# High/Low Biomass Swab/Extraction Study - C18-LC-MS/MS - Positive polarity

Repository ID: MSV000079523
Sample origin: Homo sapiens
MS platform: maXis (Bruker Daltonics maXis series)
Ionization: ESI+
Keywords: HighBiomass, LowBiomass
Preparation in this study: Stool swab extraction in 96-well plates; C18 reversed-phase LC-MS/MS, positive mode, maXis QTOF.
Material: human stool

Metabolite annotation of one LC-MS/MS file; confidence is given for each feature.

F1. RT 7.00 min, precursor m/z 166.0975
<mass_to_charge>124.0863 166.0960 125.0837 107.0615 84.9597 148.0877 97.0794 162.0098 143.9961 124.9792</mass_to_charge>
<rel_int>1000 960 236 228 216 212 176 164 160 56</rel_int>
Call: Likely formula C8H11N3O ([M+H]+, ion C8H12N3O+). (p = 0.94).
Fragment ions: 107.0615 C6H7N2+ loss of C2H5NO; 124.0863 C6H10N3+ loss of C2H2O; 148.0877 C8H10N3+ loss of H2O; 166.0960 C8H12N3O+ precursor

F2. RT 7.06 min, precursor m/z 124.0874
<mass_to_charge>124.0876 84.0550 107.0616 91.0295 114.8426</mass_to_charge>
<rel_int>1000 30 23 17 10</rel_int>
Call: Likely formula C6H9N3 ([M+H]+, ion C6H10N3+). (p = 0.93).
Chance of each structure for C6H9N3 [M+H]+: benzene-1,3,5-triamine, Nc1cc(N)cc(N)c1: 25%; benzene-1,2,4-triamine, Nc1ccc(N)c(N)c1: 8%; something else: 67%
Fragment ions: 84.0550 C3H6N3+ loss of C3H4; 107.0616 C6H7N2+ loss of NH3; 124.0876 C6H10N3+ precursor

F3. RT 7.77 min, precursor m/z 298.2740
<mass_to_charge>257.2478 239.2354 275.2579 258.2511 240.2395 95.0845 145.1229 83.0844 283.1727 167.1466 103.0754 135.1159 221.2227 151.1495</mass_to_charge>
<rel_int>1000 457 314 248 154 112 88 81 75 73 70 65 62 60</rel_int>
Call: Ion formula C18H36NO2+; adduct and structure open. (p = 0.95).
Fragment ions: 83.0844 C6H11+; 95.0845 C7H11+; 103.0754 C5H11O2+ loss of C13H25N; 135.1159 C10H15+ loss of C8H21NO2; 145.1229 C8H17O2+ loss of C10H19N; 151.1495 C11H19+ loss of C7H17NO2; 239.2354 C16H31O+ loss of C2H5NO; 257.2478 C16H33O2+ loss of C2H3N

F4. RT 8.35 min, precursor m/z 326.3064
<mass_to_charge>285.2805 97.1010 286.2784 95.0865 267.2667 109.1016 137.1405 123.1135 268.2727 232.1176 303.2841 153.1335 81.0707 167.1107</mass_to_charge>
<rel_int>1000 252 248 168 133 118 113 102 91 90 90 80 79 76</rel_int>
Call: Ion formula C20H40NO2+; adduct and structure open. (p = 0.94).
Fragment ions: 81.0707 C6H9+; 95.0865 C7H11+; 97.1010 C7H13+; 109.1016 C8H13+; 267.2667 C18H35O+ loss of C2H5NO; 285.2805 C18H37O2+ loss of C2H3N

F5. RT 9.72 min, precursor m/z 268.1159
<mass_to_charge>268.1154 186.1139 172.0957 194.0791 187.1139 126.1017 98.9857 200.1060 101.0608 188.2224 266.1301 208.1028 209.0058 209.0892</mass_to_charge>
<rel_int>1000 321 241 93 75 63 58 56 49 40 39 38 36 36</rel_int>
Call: Likely formula C11H19NO5 ([M+Na]+, ion C11H19NNaO5+). (p = 0.91).
Chance of each structure for C11H19NO5 [M+Na]+: CCC(=O)OCCN(CCOC(C)=O)C(C)=O (in silico): 11%; 2-[formyl(2-propanoyloxyethyl)amino]ethyl propanoate, CCC(=O)OCCN(C=O)CCOC(=O)CC: 9%; something else: 80%
Fragment ions: 101.0608 C5H9O2+ loss of C6H10NNaO3; 186.1139 C9H16NO3+ loss of C2H3NaO2; 194.0791 C8H13NNaO3+ loss of C3H6O2; 268.1154 C11H19NNaO5+ precursor
